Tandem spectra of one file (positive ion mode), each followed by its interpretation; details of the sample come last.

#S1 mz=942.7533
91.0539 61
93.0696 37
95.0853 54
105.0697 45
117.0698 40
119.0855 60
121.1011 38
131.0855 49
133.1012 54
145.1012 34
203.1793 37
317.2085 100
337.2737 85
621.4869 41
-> Lipid: TG 58:11 (C61H96O6, [M+NH4]+). Observed at 26.1 min.
Peaks: 91.0539 = C7H7+; 93.0696 = C7H9+; 95.0853 = C7H11+; 105.0697 = C8H9+; 117.0698 = C9H9+; 119.0855 = C9H11+; 121.1011 = C9H13+; 131.0855 = C10H11+; 133.1012 = C10H13+; 145.1012 = C11H13+; 203.1793 = C15H23+; 337.2737 = C21H37O3+; 621.4869 = C41H65O4+

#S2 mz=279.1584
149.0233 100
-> Ion C16H23O4+, likely [M+H]+ of C16H22O4; structure open. Class: Benzene and substituted derivatives. Estimated probability 0.95. Observed at 26.2 min.
Peaks: 149.0233 = C8H5O3+
Candidates for C16H22O4 [M+H]+, with the chance of each: 30% Dibutyl phthalate, CCCCOC(=O)c1ccccc1C(=O)OCCCC; 5% Diisobutyl phthalate, CC(C)COC(=O)c1ccccc1C(=O)OCC(C)C; 5% Octyl hydrogen phthalate, CCCCCCCCOC(=O)c1ccccc1C(=O)O; 60% none of these

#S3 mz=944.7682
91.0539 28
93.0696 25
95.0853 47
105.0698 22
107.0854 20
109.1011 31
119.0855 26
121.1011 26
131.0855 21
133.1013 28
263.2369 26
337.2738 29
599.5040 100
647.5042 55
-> [M+NH4]+ of TG 58:10, C61H98O6 (rule-based lipid annotation). Observed at 26.5 min.
Peaks: 91.0539 = C7H7+; 93.0696 = C7H9+; 95.0853 = C7H11+; 105.0698 = C8H9+; 107.0854 = C8H11+; 109.1011 = C8H13+; 119.0855 = C9H11+; 121.1011 = C9H13+; 131.0855 = C10H11+; 133.1013 = C10H13+; 263.2369 = C18H31O+; 337.2738 = C21H37O3+; 599.5040 = C39H67O4+; 647.5042 = C43H67O4+

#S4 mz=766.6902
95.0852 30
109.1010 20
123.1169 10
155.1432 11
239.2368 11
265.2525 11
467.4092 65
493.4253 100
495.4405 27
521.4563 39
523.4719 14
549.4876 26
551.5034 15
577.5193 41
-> triacylglycerol; TG 44:1; C47H88O6; [M+NH4]+. Observed at 26.7 min.
Peaks: 95.0852 = C7H11+; 109.1010 = C8H13+; 123.1169 = C9H15+; 155.1432 = C10H19O+; 239.2368 = C16H31O+; 265.2525 = C18H33O+; 467.4092 = C29H55O4+; 493.4253 = C31H57O4+; 495.4405 = C31H59O4+; 521.4563 = C33H61O4+; 523.4719 = C33H63O4+; 549.4876 = C35H65O4+; 551.5034 = C35H67O4+; 577.5193 = C37H69O4+

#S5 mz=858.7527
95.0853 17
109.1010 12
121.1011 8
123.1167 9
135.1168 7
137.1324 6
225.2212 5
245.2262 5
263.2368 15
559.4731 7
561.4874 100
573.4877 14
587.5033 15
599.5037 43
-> Level 3: TG 51:4 | C54H96O6 | [M+NH4]+. Observed at 27.0 min.
Peaks: 95.0853 = C7H11+; 109.1010 = C8H13+; 121.1011 = C9H13+; 123.1167 = C9H15+; 135.1168 = C10H15+; 137.1324 = C10H17+; 225.2212 = C15H29O+; 245.2262 = C18H29+; 263.2368 = C18H31O+; 559.4731 = C36H63O4+; 561.4874 = C36H65O4+; 573.4877 = C37H65O4+; 587.5033 = C38H67O4+; 599.5037 = C39H67O4+

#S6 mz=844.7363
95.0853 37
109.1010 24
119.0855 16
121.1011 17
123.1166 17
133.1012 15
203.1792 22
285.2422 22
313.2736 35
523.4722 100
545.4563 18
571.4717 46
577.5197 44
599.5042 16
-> triacylglycerol; TG 50:4; C53H94O6; [M+NH4]+. Sum composition; the individual chains are not resolved. Observed at 27.1 min.
Peaks: 95.0853 = C7H11+; 109.1010 = C8H13+; 119.0855 = C9H11+; 121.1011 = C9H13+; 123.1166 = C9H15+; 133.1012 = C10H13+; 203.1792 = C15H23+; 285.2422 = C17H33O3+; 313.2736 = C19H37O3+; 523.4722 = C33H63O4+; 545.4563 = C35H61O4+; 571.4717 = C37H63O4+; 577.5197 = C37H69O4+; 599.5042 = C39H67O4+

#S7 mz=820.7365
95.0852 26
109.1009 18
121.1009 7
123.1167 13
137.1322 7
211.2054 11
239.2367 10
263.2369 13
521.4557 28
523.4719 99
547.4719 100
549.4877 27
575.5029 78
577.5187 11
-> Level 3: TG 48:2 | C51H94O6 | [M+NH4]+. Observed at 27.3 min.
Peaks: 95.0852 = C7H11+; 109.1009 = C8H13+; 121.1009 = C9H13+; 123.1167 = C9H15+; 137.1322 = C10H17+; 211.2054 = C14H27O+; 239.2367 = C16H31O+; 263.2369 = C18H31O+; 521.4557 = C33H61O4+; 523.4719 = C33H63O4+; 547.4719 = C35H63O4+; 549.4877 = C35H65O4+; 575.5029 = C37H67O4+; 577.5187 = C37H69O4+

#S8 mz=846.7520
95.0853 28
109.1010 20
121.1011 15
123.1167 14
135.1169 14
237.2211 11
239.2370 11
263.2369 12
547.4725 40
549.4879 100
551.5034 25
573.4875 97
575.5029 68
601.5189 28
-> [M+NH4]+ of TG 50:3, C53H96O6 (rule-based lipid annotation). Observed at 27.3 min.
Peaks: 95.0853 = C7H11+; 109.1010 = C8H13+; 121.1011 = C9H13+; 123.1167 = C9H15+; 135.1169 = C10H15+; 237.2211 = C16H29O+; 239.2370 = C16H31O+; 263.2369 = C18H31O+; 547.4725 = C35H63O4+; 549.4879 = C35H65O4+; 551.5034 = C35H67O4+; 573.4875 = C37H65O4+; 575.5029 = C37H67O4+; 601.5189 = C39H69O4+

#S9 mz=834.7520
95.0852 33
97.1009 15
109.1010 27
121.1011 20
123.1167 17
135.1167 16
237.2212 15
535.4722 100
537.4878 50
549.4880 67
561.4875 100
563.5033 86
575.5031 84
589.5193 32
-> [M+NH4]+ of TG 49:2, C52H96O6 (rule-based lipid annotation). Observed at 27.4 min.
Peaks: 95.0852 = C7H11+; 97.1009 = C7H13+; 109.1010 = C8H13+; 121.1011 = C9H13+; 123.1167 = C9H15+; 135.1167 = C10H15+; 237.2212 = C16H29O+; 535.4722 = C34H63O4+; 537.4878 = C34H65O4+; 549.4880 = C35H65O4+; 561.4875 = C36H65O4+; 563.5033 = C36H67O4+; 575.5031 = C37H67O4+; 589.5193 = C38H69O4+

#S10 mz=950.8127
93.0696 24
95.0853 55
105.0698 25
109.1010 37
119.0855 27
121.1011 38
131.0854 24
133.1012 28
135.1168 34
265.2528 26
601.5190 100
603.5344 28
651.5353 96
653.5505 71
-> Lipid: TG 58:7 (C61H104O6, [M+NH4]+). Observed at 27.5 min.
Peaks: 93.0696 = C7H9+; 95.0853 = C7H11+; 105.0698 = C8H9+; 109.1010 = C8H13+; 119.0855 = C9H11+; 121.1011 = C9H13+; 131.0854 = C10H11+; 133.1012 = C10H13+; 135.1168 = C10H15+; 265.2528 = C18H33O+; 601.5190 = C39H69O4+; 603.5344 = C39H71O4+; 651.5353 = C43H71O4+; 653.5505 = C43H73O4+

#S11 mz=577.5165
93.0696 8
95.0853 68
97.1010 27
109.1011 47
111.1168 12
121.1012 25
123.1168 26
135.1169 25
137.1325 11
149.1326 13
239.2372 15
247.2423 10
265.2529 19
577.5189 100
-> The ion is C37H69O4+. Class: Glycerolipids. Estimated probability 1.00. Observed at 27.7 min.
Peaks: 93.0696 = C7H9+; 95.0853 = C7H11+; 97.1010 = C7H13+; 109.1011 = C8H13+; 111.1168 = C8H15+; 121.1012 = C9H13+; 123.1168 = C9H15+; 135.1169 = C10H15+; 137.1325 = C10H17+; 149.1326 = C11H17+; 239.2372 = C16H31O+; 247.2423 = C18H31+; 265.2529 = C18H33O+; 577.5189 = C37H69O4+ (precursor)

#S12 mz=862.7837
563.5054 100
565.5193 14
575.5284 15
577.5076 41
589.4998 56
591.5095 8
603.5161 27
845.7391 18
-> The ion is C54H104NO6+. Class: Glycerolipids. Estimated probability 0.96. Observed at 27.9 min.
Peaks: 563.5054 = C36H67O4+; 565.5193 = C36H69O4+; 575.5284 = C37H69NO3+•; 577.5076 = C36H67NO4+•

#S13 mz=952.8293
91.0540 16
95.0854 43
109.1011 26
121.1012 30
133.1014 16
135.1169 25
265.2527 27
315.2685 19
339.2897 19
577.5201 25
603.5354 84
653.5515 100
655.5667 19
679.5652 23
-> Lipid: TG 58:6 (C61H106O6, [M+NH4]+). Observed at 27.9 min.
Peaks: 91.0540 = C7H7+; 95.0854 = C7H11+; 109.1011 = C8H13+; 121.1012 = C9H13+; 133.1014 = C10H13+; 135.1169 = C10H15+; 265.2527 = C18H33O+; 315.2685 = C22H35O+; 339.2897 = C21H39O3+; 577.5201 = C37H69O4+; 603.5354 = C39H71O4+; 653.5515 = C43H73O4+; 655.5667 = C43H75O4+; 679.5652 = C45H75O4+

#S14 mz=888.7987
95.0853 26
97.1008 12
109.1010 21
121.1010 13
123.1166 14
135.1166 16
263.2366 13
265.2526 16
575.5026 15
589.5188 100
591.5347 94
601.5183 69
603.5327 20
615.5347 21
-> Lipid: TG 53:3 (C56H102O6, [M+NH4]+). Observed at 28.1 min.
Peaks: 95.0853 = C7H11+; 97.1008 = C7H13+; 109.1010 = C8H13+; 121.1010 = C9H13+; 123.1166 = C9H15+; 135.1166 = C10H15+; 263.2366 = C18H31O+; 265.2526 = C18H33O+; 575.5026 = C37H67O4+; 589.5188 = C38H69O4+; 591.5347 = C38H71O4+; 601.5183 = C39H69O4+; 603.5327 = C39H71O4+; 615.5347 = C40H71O4+

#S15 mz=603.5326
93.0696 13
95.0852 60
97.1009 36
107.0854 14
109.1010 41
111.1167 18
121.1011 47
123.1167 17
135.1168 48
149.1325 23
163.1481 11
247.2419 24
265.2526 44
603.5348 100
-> The ion is C39H71O4+. Class: Glycerolipids. Estimated probability 1.00. Observed at 28.1 min.
Peaks: 93.0696 = C7H9+; 95.0852 = C7H11+; 97.1009 = C7H13+; 107.0854 = C8H11+; 109.1010 = C8H13+; 111.1167 = C8H15+; 121.1011 = C9H13+; 123.1167 = C9H15+; 135.1168 = C10H15+; 149.1325 = C11H17+; 163.1481 = C12H19+; 247.2419 = C18H31+; 265.2526 = C18H33O+; 603.5348 = C39H71O4+ (precursor)

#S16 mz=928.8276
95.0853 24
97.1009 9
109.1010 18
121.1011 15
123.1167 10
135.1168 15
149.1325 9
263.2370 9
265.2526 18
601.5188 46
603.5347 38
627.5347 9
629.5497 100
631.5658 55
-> triacylglycerol; TG 56:4; C59H106O6; [M+NH4]+. Sum composition; the individual chains are not resolved. Observed at 28.2 min.
Peaks: 95.0853 = C7H11+; 97.1009 = C7H13+; 109.1010 = C8H13+; 121.1011 = C9H13+; 123.1167 = C9H15+; 135.1168 = C10H15+; 149.1325 = C11H17+; 263.2370 = C18H31O+; 265.2526 = C18H33O+; 601.5188 = C39H69O4+; 603.5347 = C39H71O4+; 627.5347 = C41H71O4+; 629.5497 = C41H73O4+; 631.5658 = C41H75O4+

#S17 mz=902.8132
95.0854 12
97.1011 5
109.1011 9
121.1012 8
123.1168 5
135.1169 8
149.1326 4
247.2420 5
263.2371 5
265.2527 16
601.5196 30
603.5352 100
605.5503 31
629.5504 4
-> triacylglycerol; TG 54:3; C57H104O6; [M+NH4]+. Observed at 28.2 min.
Peaks: 95.0854 = C7H11+; 97.1011 = C7H13+; 109.1011 = C8H13+; 121.1012 = C9H13+; 123.1168 = C9H15+; 135.1169 = C10H15+; 149.1326 = C11H17+; 247.2420 = C18H31+; 263.2371 = C18H31O+; 265.2527 = C18H33O+; 601.5196 = C39H69O4+; 603.5352 = C39H71O4+; 605.5503 = C39H73O4+; 629.5504 = C41H73O4+

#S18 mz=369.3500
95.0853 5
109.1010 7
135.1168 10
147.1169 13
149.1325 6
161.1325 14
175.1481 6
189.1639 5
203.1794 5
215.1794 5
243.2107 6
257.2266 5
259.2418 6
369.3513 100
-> The ion is C27H45+. Class: Steroids and steroid derivatives. Estimated probability 1.00. Observed at 28.5 min.
Peaks: 95.0853 = C7H11+; 109.1010 = C8H13+; 135.1168 = C10H15+; 147.1169 = C11H15+; 149.1325 = C11H17+; 161.1325 = C12H17+; 175.1481 = C13H19+; 189.1639 = C14H21+; 203.1794 = C15H23+; 215.1794 = C16H23+; 243.2107 = C18H27+; 257.2266 = C19H29+; 259.2418 = C19H31+; 369.3513 = C27H45+ (precursor)

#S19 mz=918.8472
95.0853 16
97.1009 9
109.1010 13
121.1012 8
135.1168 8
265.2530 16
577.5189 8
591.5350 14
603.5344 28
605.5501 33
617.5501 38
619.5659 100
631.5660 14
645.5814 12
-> Lipid: TG 55:2 (C58H108O6, [M+NH4]+). Observed at 28.9 min.
Peaks: 95.0853 = C7H11+; 97.1009 = C7H13+; 109.1010 = C8H13+; 121.1012 = C9H13+; 135.1168 = C10H15+; 265.2530 = C18H33O+; 577.5189 = C37H69O4+; 591.5350 = C38H71O4+; 603.5344 = C39H71O4+; 605.5501 = C39H73O4+; 617.5501 = C40H73O4+; 619.5659 = C40H75O4+; 631.5660 = C41H75O4+; 645.5814 = C42H77O4+

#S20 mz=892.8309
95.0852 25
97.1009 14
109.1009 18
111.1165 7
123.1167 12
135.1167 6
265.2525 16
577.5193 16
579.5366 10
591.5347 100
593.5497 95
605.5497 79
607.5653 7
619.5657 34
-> triacylglycerol; TG 53:1; C56H106O6; [M+NH4]+. Observed at 29.0 min.
Peaks: 95.0852 = C7H11+; 97.1009 = C7H13+; 109.1009 = C8H13+; 111.1165 = C8H15+; 123.1167 = C9H15+; 135.1167 = C10H15+; 265.2525 = C18H33O+; 577.5193 = C37H69O4+; 579.5366 = C37H71O4+; 591.5347 = C38H71O4+; 593.5497 = C38H73O4+; 605.5497 = C39H73O4+; 607.5653 = C39H75O4+; 619.5657 = C40H75O4+

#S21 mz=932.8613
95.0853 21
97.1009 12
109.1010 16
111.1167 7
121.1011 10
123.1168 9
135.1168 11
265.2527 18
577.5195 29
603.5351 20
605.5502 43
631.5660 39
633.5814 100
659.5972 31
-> Level 3: TG 56:2 | C59H110O6 | [M+NH4]+. Observed at 29.2 min.
Peaks: 95.0853 = C7H11+; 97.1009 = C7H13+; 109.1010 = C8H13+; 111.1167 = C8H15+; 121.1011 = C9H13+; 123.1168 = C9H15+; 135.1168 = C10H15+; 265.2527 = C18H33O+; 577.5195 = C37H69O4+; 603.5351 = C39H71O4+; 605.5502 = C39H73O4+; 631.5660 = C41H75O4+; 633.5814 = C41H77O4+; 659.5972 = C43H79O4+

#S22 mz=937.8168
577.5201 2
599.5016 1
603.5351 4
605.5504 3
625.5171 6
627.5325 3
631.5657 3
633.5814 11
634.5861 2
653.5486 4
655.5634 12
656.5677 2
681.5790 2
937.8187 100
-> Ion C59H110NaO6+, likely [M+Na]+ of C59H110O6; structure open. Class: Glycerolipids. Estimated probability 0.93. Observed at 29.3 min.
Peaks: 577.5201 = C37H69O4+; 603.5351 = C39H71O4+; 625.5171 = C39H70NaO4+; 653.5486 = C41H74NaO4+; 681.5790 = C43H78NaO4+; 937.8187 = C59H110NaO6+ (precursor)

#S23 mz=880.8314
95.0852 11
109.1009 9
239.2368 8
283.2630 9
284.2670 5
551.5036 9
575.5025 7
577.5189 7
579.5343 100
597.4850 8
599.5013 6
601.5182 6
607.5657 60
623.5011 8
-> Lipid: TG 52:0 (C55H106O6, [M+NH4]+). Observed at 29.3 min.
Peaks: 95.0852 = C7H11+; 109.1009 = C8H13+; 239.2368 = C16H31O+; 283.2630 = C18H35O2+; 551.5036 = C35H67O4+; 579.5343 = C37H71O4+; 607.5657 = C39H75O4+

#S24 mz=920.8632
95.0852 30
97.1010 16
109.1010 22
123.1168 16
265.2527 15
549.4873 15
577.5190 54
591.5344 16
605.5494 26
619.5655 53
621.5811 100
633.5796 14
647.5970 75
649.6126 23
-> Level 3: TG 55:1 | C58H110O6 | [M+NH4]+. Sum composition; the individual chains are not resolved. Observed at 29.7 min.
Peaks: 95.0852 = C7H11+; 97.1010 = C7H13+; 109.1010 = C8H13+; 123.1168 = C9H15+; 265.2527 = C18H33O+; 549.4873 = C35H65O4+; 577.5190 = C37H69O4+; 591.5344 = C38H71O4+; 605.5494 = C39H73O4+; 619.5655 = C40H75O4+; 621.5811 = C40H77O4+; 633.5796 = C41H77O4+; 647.5970 = C42H79O4+; 649.6126 = C42H81O4+

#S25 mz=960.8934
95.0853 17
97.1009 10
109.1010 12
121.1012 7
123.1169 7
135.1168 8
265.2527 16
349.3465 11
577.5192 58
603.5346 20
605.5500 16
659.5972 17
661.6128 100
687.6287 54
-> [M+NH4]+ of TG 58:2, C61H114O6 (rule-based lipid annotation). Observed at 29.9 min.
Peaks: 95.0853 = C7H11+; 97.1009 = C7H13+; 109.1010 = C8H13+; 121.1012 = C9H13+; 123.1169 = C9H15+; 135.1168 = C10H15+; 265.2527 = C18H33O+; 349.3465 = C24H45O+; 577.5192 = C37H69O4+; 603.5346 = C39H71O4+; 605.5500 = C39H73O4+; 659.5972 = C43H79O4+; 661.6128 = C43H81O4+; 687.6287 = C45H83O4+

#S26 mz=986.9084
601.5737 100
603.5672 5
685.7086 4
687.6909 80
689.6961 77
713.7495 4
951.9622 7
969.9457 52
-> The ion is C63H120NO6+. Class: Glycerolipids. Estimated probability 0.97. Observed at 30.2 min.
Peaks: 601.5737 = C37H77O5+

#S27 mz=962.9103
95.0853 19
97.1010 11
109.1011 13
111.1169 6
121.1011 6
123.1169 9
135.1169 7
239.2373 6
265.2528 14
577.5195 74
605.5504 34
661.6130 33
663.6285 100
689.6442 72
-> Level 3: TG 58:1 | C61H116O6 | [M+NH4]+. Observed at 30.9 min.
Peaks: 95.0853 = C7H11+; 97.1010 = C7H13+; 109.1011 = C8H13+; 111.1169 = C8H15+; 121.1011 = C9H13+; 123.1169 = C9H15+; 135.1169 = C10H15+; 239.2373 = C16H31O+; 265.2528 = C18H33O+; 577.5195 = C37H69O4+; 605.5504 = C39H73O4+; 661.6130 = C43H81O4+; 663.6285 = C43H83O4+; 689.6442 = C45H85O4+

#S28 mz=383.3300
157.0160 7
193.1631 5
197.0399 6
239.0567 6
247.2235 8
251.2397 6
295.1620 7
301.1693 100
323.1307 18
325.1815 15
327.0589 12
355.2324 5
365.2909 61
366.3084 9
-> No confident match or formula. Observed at 32.9 min.

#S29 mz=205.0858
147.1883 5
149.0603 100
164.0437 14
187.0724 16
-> The ion is C12H13O3+. Estimated probability 0.95. Observed at 33.2 min.
Peaks: 149.0603 = C9H9O2+ (loss of C3H4O)
Candidates for C12H12O3 [M+H]+, with the chance of each: 22% O=C1CCCc2cc3c(cc21)OCCO3; 78% none of these

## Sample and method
Instrument: LTQ Velos ETD
Study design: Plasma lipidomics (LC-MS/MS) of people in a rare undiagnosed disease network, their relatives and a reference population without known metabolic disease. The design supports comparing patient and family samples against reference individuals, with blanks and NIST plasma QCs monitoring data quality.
Run type: pooled QC
Method: LC-MS/MS lipidomics positive mode
Project: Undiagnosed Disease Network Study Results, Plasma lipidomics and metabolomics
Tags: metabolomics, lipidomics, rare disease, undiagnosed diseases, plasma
